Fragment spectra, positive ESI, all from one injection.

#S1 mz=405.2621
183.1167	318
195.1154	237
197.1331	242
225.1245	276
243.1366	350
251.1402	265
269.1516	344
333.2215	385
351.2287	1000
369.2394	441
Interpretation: Ion formula C24H37O5+; adduct and structure open. (p = 0.99). RT 4.5 min.
Peak assignments: 369.2394 = C24H33O3+; 351.2287 = C24H31O2+; 333.2215 = C24H29O+; 243.1366 = C16H19O2+; 197.1331 = C15H17+; 195.1154 = C15H15+; 183.1167 = C14H15+

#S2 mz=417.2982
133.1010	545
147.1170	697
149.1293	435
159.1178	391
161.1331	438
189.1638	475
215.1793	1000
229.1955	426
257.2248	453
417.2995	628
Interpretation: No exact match. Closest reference: a known compound, CC(CCC(O)C(C)C(=O)O)C1CCC2C3C(O)CC4CC(O)CCC4(C)C3CCC12C ([M+H-2H2O]+ 415.3207), shifted by +1.9793 (+O -CH2). That gives C26H41O4+. The scaffold is a hypothesis. RT 4.5 min.
Peak assignments: 417.2995 = C26H41O4+ (precursor); 257.2248 = C19H29+; 229.1955 = C17H25+; 215.1793 = C16H23+; 189.1638 = C14H21+; 161.1331 = C12H17+; 159.1178 = C12H15+; 147.1170 = C11H15+; 133.1010 = C10H13+

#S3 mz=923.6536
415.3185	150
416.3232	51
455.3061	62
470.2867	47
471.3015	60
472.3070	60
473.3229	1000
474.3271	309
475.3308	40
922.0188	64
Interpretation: Ion formula C54H92NaO10+; adduct and structure open. (p = 1.00). RT 5.2 min.

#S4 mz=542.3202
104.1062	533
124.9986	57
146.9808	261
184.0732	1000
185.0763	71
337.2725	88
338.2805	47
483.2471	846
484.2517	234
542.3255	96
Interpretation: Ion formula C26H50NNaO7P+; adduct and structure open. (p = 0.99). RT 5.8 min.
Peak assignments: 542.3255 = C26H50NNaO7P+ (precursor); 483.2471 = C23H41NaO7P+; 146.9808 = C2H5NaO4P+; 104.1062 = C5H14NO+

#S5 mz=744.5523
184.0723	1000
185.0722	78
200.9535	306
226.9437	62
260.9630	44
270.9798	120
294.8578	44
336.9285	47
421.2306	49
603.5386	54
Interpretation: Ion formula C41H79NO8P+; adduct and structure open. (p = 1.00). RT 8.1 min.
Peak assignments: 603.5386 = C39H71O4+; 421.2306 = C20H38O7P+; 184.0723 = C5H15NO4P+

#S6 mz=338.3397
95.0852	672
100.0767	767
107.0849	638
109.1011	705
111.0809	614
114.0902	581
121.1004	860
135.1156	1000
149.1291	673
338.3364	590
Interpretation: C22H43NO, [M+H]+: FA 22:1 amide or an isomer (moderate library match). RT 8.3 min.
Peak assignments: 135.1156 = C10H15+; 121.1004 = C9H13+; 114.0902 = C6H12NO+; 109.1011 = C8H13+; 107.0849 = C8H11+; 100.0767 = C5H10NO+; 95.0852 = C7H11+

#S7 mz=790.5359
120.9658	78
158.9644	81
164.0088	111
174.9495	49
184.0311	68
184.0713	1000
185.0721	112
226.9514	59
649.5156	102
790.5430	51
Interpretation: Ion formula C45H77NO8P+; adduct and structure open. (p = 0.96). RT 8.7 min.
Peak assignments: 790.5430 = C45H77NO8P+ (precursor); 184.0713 = C5H15NO4P+

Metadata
Source given for the study: animalia
MS platform: maXis
Preparation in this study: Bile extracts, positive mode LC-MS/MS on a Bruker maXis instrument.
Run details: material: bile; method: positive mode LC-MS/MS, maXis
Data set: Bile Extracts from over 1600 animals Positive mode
Keywords: Bile Acids, Animals, Bile Salts
MassIVE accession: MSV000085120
